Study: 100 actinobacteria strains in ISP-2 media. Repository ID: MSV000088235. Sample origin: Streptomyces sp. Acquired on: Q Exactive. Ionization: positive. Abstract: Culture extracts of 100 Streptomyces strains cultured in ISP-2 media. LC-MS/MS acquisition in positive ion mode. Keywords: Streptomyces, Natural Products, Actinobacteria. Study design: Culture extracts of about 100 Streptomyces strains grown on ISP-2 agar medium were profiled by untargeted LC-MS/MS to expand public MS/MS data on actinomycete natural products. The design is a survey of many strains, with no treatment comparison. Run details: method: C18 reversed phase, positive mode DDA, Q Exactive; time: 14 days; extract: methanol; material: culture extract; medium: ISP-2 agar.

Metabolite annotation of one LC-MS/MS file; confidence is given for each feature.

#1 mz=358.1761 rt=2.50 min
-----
110.071/0.031
116.071/0.272 = C5H10NO2+
120.081/0.087 = C8H10N+
129.102/0.035
130.065/0.043 = C9H8N+
175.086/0.042 = C10H11N2O+ (C9H13NO3 lost)
183.113/0.125 = C9H15N2O2+ (C10H9NO2 lost)
199.108/0.032
203.081/0.053 = C11H11N2O2+ (C8H13NO2 lost)
229.097/0.044 = C13H13N2O2+ (C6H11NO2 lost)
229.155/0.032
231.149/0.112 = C14H19N2O+ (C5H5NO3 lost)
259.144/1.000 = C15H19N2O2+ (C4H5NO2 lost)
260.148/0.088
285.124/0.049 = C16H17N2O3+ (C3H7NO lost)
313.103/0.058
330.181/0.072 = C18H24N3O3+ (CO lost)
358.175/0.202 = C19H24N3O4+ (precursor)
-----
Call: Ion formula probably C19H24N3O4+. Estimated probability 0.78.

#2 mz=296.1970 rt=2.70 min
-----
102.091/0.007 = C5H12NO+ (C10H14N2O2 lost)
112.087/0.006 = C5H10N3+ (C10H16O3 lost)
112.112/0.012 = C7H14N+ (C8H12N2O3 lost)
114.103/0.022 = C5H12N3+ (C10H14O3 lost)
115.110/0.011
116.070/0.005
120.081/0.010 = C8H10N+ (C7H16N2O3 lost)
123.081/0.011 = C8H11O+ (C7H15N3O2 lost)
123.117/0.008 = C9H15+ (C6H11N3O3 lost)
126.103/0.008 = C6H12N3+ (C9H14O3 lost)
131.049/0.008 = C9H7O+ (C6H19N3O2 lost)
139.123/0.007 = C8H15N2+ (C7H11NO3 lost)
140.118/0.010 = C7H14N3+ (C8H12O3 lost)
154.134/0.025 = C8H16N3+ (C7H10O3 lost)
169.157/0.141
170.166/0.026 = C9H20N3+ (C6H6O3 lost)
204.139/0.010 = C13H18NO+ (C2H8N2O2 lost)
208.097/0.011 = C11H14NO3+ (C4H12N2 lost)
222.149/0.037 = C13H20NO2+ (C2H6N2O lost)
229.134/0.013 = C14H17N2O+ (CH9NO2 lost)
240.159/0.023 = C13H22NO3+ (C2H4N2 lost)
247.144/0.023 = C14H19N2O2+ (CH7NO lost)
254.102/0.017
255.170/0.011 = C13H23N2O3+ (C2H3N lost)
261.160/0.013 = C15H21N2O2+ (H2O + NH3 lost)
278.186/0.033 = C15H24N3O2+ (H2O lost)
279.170/0.008 = C15H23N2O3+ (NH3 lost)
296.197/1.000 = C15H26N3O3+ (precursor)
-----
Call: Likely formula C15H25N3O3 ([M+H]+, ion C15H26N3O3+). Estimated probability 0.82.

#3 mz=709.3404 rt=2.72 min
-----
120.081/0.198 = C8H10N+
187.108/0.168 = C8H15N2O3+
201.123/0.116 = C9H17N2O3+
215.103/0.071 = C9H15N2O4+
219.149/0.089 = C13H19N2O+
229.118/0.316
245.077/0.078
247.144/0.118 = C14H19N2O2+
249.123/0.089 = C13H17N2O3+
267.134/0.109
326.135/0.056 = C14H20N3O6+
344.145/1.000 = C14H22N3O7+
345.149/0.087
362.171/0.051 = C18H24N3O5+
415.219/0.259
443.214/0.084
446.192/0.059 = C22H28N3O7+
463.219/0.035
491.214/0.062
-----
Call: Likely formula C32H48N6O12 ([M+H]+, ion C32H49N6O12+). Class: Carboxylic acids and derivatives. Estimated probability 0.99.

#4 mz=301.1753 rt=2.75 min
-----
168.065/0.058 = C8H10NO3+ (C6H15NO2 lost)
196.133/0.194 = C11H18NO2+ (C3H7NO3 lost)
220.133/0.042 = C13H18NO2+ (CH7NO3 lost)
223.144/0.144 = C12H19N2O2+ (C2H6O3 lost)
224.128/1.000 = C12H18NO3+ (C2H7NO2 lost)
225.131/0.070
237.159/0.042 = C13H21N2O2+ (CH2O2 + H2O lost)
238.144/0.181 = C13H20NO3+ (CH5NO2 lost)
241.154/0.074 = C12H21N2O3+ (C2H4O2 lost)
265.155/0.208 = C14H21N2O3+ (2 H2O lost)
266.138/0.792 = C14H20NO4+ (H2O + NH3 lost)
267.142/0.068
283.165/0.466 = C14H23N2O4+ (H2O lost)
284.168/0.040
-----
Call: Likely formula C14H24N2O5 ([M+H]+, ion C14H25N2O5+). Estimated probability 0.92.

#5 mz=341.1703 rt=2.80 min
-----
100.039/0.039
101.023/0.061 = C4H5O3+
116.071/0.036
178.123/0.165 = C11H16NO+ (C5H9NO5 lost)
196.133/0.069 = C11H18NO2+ (C5H7NO4 lost)
206.118/0.566 = C12H16NO2+ (C4H9NO4 lost)
207.121/0.034
223.144/1.000 = C12H19N2O2+ (C4H6O4 lost)
224.128/0.966 = C12H18NO3+ (C4H7NO3 lost)
225.131/0.062
226.071/0.064 = C10H12NO5+ (C6H13NO lost)
241.155/0.055 = C12H21N2O3+ (C4H4O3 lost)
277.155/0.053 = C15H21N2O3+ (CH2O2 + H2O lost)
278.139/0.148 = C15H20NO4+ (CH5NO2 lost)
295.165/0.219 = C15H23N2O4+ (CH2O2 lost)
305.150/0.055 = C16H21N2O4+ (2 H2O lost)
306.134/0.040 = C16H20NO5+ (H2O + NH3 lost)
323.160/0.340 = C16H23N2O5+ (H2O lost)
324.144/0.514 = C16H22NO6+ (NH3 lost)
325.148/0.046
341.171/0.182 = C16H25N2O6+ (precursor)
-----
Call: Composition C16H25N2O6+; not identified further. Estimated probability 0.98.

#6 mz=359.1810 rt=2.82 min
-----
196.133/0.057 = C11H18NO2+ (C5H9NO5 lost)
206.117/0.059 = C12H16NO2+ (C4H11NO5 lost)
207.101/0.051 = C12H15O3+ (C4H12N2O4 lost)
223.144/0.087 = C12H19N2O2+ (C4H8O5 lost)
224.128/1.000 = C12H18NO3+ (C4H9NO4 lost)
225.131/0.065
226.071/0.036
241.154/0.064 = C12H21N2O3+ (C4H6O4 lost)
278.139/0.176 = C15H20NO4+ (CH7NO3 lost)
295.165/0.039
296.149/0.031
306.133/0.063 = C16H20NO5+ (2 H2O + NH3 lost)
323.160/0.175 = C16H23N2O5+ (2 H2O lost)
324.144/0.500 = C16H22NO6+ (H2O + NH3 lost)
325.147/0.049
341.171/0.250 = C16H25N2O6+ (H2O lost)
-----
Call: Likely formula C16H26N2O7 ([M+H]+, ion C16H27N2O7+). Estimated probability 0.97.

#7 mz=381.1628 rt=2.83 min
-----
263.137/0.085 = C12H20N2NaO3+ (C4H6O4 lost)
264.121/0.041 = C12H19NNaO4+ (C4H7NO3 lost)
281.147/0.902 = C12H22N2NaO4+ (C4H4O3 lost)
282.151/0.067
363.153/0.051 = C16H24N2NaO6+ (H2O lost)
364.026/0.031
381.163/1.000 = C16H26N2NaO7+ (precursor)
-----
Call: Likely formula C16H26N2O7 ([M+Na]+, ion C16H26N2NaO7+). This ion alone may not settle the call. Estimated probability 0.90.

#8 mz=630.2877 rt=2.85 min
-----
129.102/0.052 = C6H13N2O+
159.092/0.718 = C10H11N2+
173.092/0.473 = C7H13N2O3+
187.086/0.105 = C11H11N2O+
242.077/0.082
244.108/0.041 = C13H14N3O2+
258.160/0.093 = C15H20N3O+
272.160/0.092
286.155/0.051 = C16H20N3O2+
299.135/0.037
301.151/0.038
313.129/0.087
313.151/0.035
314.114/0.109
331.140/0.152
341.124/0.225
341.146/0.057 = C14H21N4O6+
359.135/1.000
360.138/0.098
412.198/0.052
413.179/0.030
430.208/0.332
431.211/0.037
441.177/0.041 = C22H25N4O6+ (C7H15N3O3 lost)
458.203/0.252 = C22H28N5O6+ (C7H12N2O3 lost)
459.206/0.034
-----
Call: Likely formula C29H39N7O9 ([M+H]+, ion C29H40N7O9+). Estimated probability 1.00.
